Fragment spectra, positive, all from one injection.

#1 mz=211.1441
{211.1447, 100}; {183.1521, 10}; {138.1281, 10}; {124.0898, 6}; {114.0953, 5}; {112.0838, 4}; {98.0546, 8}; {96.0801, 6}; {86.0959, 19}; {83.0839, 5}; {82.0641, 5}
Likely formula C11H18N2O2 ([M+H]+, ion C11H19N2O2+). Likely class: Carboxylic acids and derivatives. Retention time: 7.0 min.
Chance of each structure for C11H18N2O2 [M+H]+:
- Cyclo(proline-leucine), CC(C)CC1NC(=O)C2CCCN2C1=O: 36%
- CCCCC1NC(=O)C2CCCN2C1=O: 5%
- something else: 59%

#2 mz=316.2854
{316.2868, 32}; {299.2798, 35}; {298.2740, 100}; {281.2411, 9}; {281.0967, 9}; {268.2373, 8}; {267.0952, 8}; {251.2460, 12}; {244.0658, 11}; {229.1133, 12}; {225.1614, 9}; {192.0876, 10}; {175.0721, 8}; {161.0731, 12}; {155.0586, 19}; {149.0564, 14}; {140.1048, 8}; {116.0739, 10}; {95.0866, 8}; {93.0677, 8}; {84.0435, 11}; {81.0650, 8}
Fragments: 298.2740 C18H36NO2+, 84.0435 C4H6NO+. Ion formula C18H38NO3+; adduct and structure open. Retention time: 3.2 min.

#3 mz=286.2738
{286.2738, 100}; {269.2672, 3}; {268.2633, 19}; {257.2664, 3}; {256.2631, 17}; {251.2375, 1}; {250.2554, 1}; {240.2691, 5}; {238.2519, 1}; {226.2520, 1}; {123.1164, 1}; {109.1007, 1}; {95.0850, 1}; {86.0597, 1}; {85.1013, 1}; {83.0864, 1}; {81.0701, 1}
Main product ions: 268.2633 C17H34NO+, 256.2631 C16H34NO+, 240.2691 C16H34N+, 95.0850 C7H11+. Likely formula C17H35NO2 ([M+H]+, ion C17H36NO2+). Retention time: 4.0 min.
Chance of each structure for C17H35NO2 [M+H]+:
- 3-dehydro-15-methylhexadecasphinganine, CC(C)CCCCCCCCCCCC(=O)C(N)CO: 16%
- 2-amino-1-hydroxyheptadecan-3-one, CCCCCCCCCCCCCCC(=O)C(N)CO: 7%
- something else: 77%

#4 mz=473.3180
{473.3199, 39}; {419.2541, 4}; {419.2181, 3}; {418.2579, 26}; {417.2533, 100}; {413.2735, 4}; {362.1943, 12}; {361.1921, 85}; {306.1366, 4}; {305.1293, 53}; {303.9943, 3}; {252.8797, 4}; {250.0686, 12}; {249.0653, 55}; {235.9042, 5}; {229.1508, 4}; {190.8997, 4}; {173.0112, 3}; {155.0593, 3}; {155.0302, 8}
Peaks explained: 417.2533 C25H38O3P+, 361.1921 C21H30O3P+, 305.1293 C17H22O3P+, 249.0653 C13H14O3P+. Likely formula C29H45O3P ([M+H]+, ion C29H46O3P+). Likely class: Benzene and substituted derivatives. Retention time: 7.6 min.
Chance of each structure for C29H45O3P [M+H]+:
- CC(C)(C)c1ccc(OP(C)(=O)Oc2ccc(C(C)(C)C)cc2C(C)(C)C)c(C(C)(C)C)c1: 25%
- bis(2,4-ditert-butylphenyl) methyl phosphite, COP(Oc1ccc(C(C)(C)C)cc1C(C)(C)C)Oc1ccc(C(C)(C)C)cc1C(C)(C)C: 14%
- Cc1cc(C(C)(C)C)c(OP(O)Oc2ccc(C(C)(C)C)cc2C(C)(C)C)c(C(C)(C)C)c1: 11%
- something else: 50%

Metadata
Species named by the depositors: Homo sapiens
Mass spectrometer: maXis
This injection: extract: SPE, 100% methanol elution; medium: tryptic soy broth; strain: Bacteroides sp. 2 1 16; setting: anaerobic; method: C18 reverse phase, positive ESI, maXis Impact HD; material: culture supernatant
Dataset: HMP cultures full set
Tags: bacteria, cultures, gut
